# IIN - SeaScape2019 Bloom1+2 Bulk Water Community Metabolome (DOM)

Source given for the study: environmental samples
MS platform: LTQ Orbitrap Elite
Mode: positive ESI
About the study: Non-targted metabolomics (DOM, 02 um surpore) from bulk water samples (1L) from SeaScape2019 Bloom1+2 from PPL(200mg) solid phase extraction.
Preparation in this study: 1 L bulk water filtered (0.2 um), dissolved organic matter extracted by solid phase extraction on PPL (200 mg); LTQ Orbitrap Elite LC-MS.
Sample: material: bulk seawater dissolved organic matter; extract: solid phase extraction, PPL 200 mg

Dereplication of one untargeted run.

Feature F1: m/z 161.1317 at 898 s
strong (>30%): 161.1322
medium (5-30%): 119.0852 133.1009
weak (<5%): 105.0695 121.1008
Composition C12H17+; not identified further.
Peak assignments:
  105.0695: C8H9+ (loss of C4H8)
  119.0852: C9H11+ (loss of C3H6)
  121.1008: C9H13+ (loss of C3H4)
  133.1009: C10H13+ (loss of C2H4)
  161.1322: precursor
Possible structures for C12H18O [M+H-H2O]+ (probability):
  6% CC1(C)C2CC=C(C3(O)CC3)C1C2
  6% 2-ethenyl-6-ethylidenebicyclo[2.2.2]octan-2-ol, C=CC1(O)CC2CCC1C(=CC)C2
  88% something else

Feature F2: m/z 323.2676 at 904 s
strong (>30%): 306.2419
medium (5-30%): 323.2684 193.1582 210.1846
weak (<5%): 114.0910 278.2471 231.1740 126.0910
Composition C19H35N2O2+; not identified further.
Peak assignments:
  114.0910: C6H12NO+
  193.1582: C13H21O+
  210.1846: C13H24NO+
  306.2419: C19H32NO2+ (loss of NH3)
  323.2684: precursor

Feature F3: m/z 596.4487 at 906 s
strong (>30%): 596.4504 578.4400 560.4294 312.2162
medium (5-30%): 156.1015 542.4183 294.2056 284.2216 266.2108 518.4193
Composition C34H62NO7+; not identified further.
Peak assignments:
  156.1015: C8H14NO2+
  266.2108: C16H28NO2+
  284.2216: C16H30NO3+
  294.2056: C17H28NO3+
  312.2162: C17H30NO4+
  518.4193: C32H56NO4+ (loss of C2H6O3)
  542.4183: C34H56NO4+ (loss of 3 H2O)
  560.4294: C34H58NO5+ (loss of 2 H2O)
  578.4400: C34H60NO6+ (loss of H2O)
  596.4504: precursor

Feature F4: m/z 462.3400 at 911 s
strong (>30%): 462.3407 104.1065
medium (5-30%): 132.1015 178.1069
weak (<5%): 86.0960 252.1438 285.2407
Composition C24H48NO7+; not identified further.
Peak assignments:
  104.1065: C5H14NO+
  132.1015: C6H14NO2+
  178.1069: C7H16NO4+
  462.3407: precursor

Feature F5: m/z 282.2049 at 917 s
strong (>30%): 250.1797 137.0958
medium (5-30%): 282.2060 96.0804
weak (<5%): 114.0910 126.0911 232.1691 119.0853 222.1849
Composition C16H28NO3+; not identified further.
Peak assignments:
  96.0804: C6H10N+
  114.0910: C6H12NO+
  137.0958: C9H13O+
  250.1797: C15H24NO2+ (loss of CH4O)
  282.2060: precursor

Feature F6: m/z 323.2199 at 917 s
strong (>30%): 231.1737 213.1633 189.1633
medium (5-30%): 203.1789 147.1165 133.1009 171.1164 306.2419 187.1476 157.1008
Composition C19H31O4+; not identified further.
Peak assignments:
  133.1009: C10H13+
  147.1165: C11H15+
  157.1008: C12H13+
  171.1164: C13H15+
  187.1476: C14H19+
  189.1633: C14H21+
  203.1789: C15H23+
  213.1633: C16H21+
  231.1737: C16H23O+ (loss of C3H8O3)

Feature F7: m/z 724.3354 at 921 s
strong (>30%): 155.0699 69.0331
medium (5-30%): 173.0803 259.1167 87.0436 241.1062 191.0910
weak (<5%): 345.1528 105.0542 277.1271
C32H54NO17+; most likely C32H50O17 as [M+NH4]+. No structure assigned. Likely class: Carboxylic acids and derivatives.
Peak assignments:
  69.0331: C4H5O+
  87.0436: C4H7O2+
  155.0699: C8H11O3+
  173.0803: C8H13O4+
  191.0910: C8H15O5+
  241.1062: C12H17O5+
  259.1167: C12H19O6+
Possible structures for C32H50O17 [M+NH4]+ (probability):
  23% CC(O)CC(=O)OC(C)CC(=O)OC(C)CC(=O)OC(C)CC(=O)OC(C)CC(=O)OC(C)CC(=O)OC(C)CC(=O)OC(C)CC(=O)O (in silico)
  77% something else

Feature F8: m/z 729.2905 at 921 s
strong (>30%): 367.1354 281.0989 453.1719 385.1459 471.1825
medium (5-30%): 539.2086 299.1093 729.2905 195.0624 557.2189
C32H50NaO17+; most likely C32H50O17 as [M+Na]+. No structure assigned.
Peak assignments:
  195.0624: C8H12NaO4+
  281.0989: C12H18NaO6+
  299.1093: C12H20NaO7+
  367.1354: C16H24NaO8+
  385.1459: C16H26NaO9+
  453.1719: C20H30NaO10+
  471.1825: C20H32NaO11+
  557.2189: C24H38NaO13+
  729.2905: precursor
Possible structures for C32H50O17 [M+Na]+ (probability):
  23% CC(O)CC(=O)OC(C)CC(=O)OC(C)CC(=O)OC(C)CC(=O)OC(C)CC(=O)OC(C)CC(=O)OC(C)CC(=O)OC(C)CC(=O)O (in silico)
  77% something else

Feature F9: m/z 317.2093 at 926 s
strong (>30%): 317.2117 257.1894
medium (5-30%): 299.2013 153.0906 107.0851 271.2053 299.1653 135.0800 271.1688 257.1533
Composition C20H29O3+; not identified further.
Peak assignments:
  107.0851: C8H11+
  135.0800: C9H11O+
  153.0906: C9H13O2+
  257.1533: C17H21O2+ (loss of C3H8O)
  257.1894: C18H25O+ (loss of C2H4O2)
  271.1688: C18H23O2+ (loss of C2H6O)
  271.2053: C19H27O+ (loss of CH2O2)
  317.2117: precursor

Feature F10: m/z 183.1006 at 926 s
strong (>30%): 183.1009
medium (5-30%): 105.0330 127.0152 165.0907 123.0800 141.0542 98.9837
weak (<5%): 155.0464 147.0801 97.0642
C10H15O3+; most likely C10H14O3 as [M+H]+. No structure assigned.
Peak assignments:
  97.0642: C6H9O+ (loss of C4H6O2)
  105.0330: C7H5O+ (loss of C3H10O2)
  123.0800: C8H11O+ (loss of C2H4O2)
  141.0542: C7H9O3+ (loss of C3H6)
  147.0801: C10H11O+ (loss of 2 H2O)
  165.0907: C10H13O2+ (loss of H2O)
  183.1009: precursor

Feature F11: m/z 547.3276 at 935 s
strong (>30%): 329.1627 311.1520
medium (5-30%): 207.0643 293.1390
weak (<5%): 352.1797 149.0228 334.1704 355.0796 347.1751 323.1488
No annotation.

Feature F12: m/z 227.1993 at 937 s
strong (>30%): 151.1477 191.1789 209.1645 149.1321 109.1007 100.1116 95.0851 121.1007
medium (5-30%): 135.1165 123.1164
C14H27O2+; most likely C14H26O2 as [M+H]+. No structure assigned.
Peak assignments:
  95.0851: C7H11+
  109.1007: C8H13+
  121.1007: C9H13+
  123.1164: C9H15+
  149.1321: C11H17+ (loss of C3H10O2)
  151.1477: C11H19+ (loss of C3H8O2)
  191.1789: C14H23+ (loss of 2 H2O)
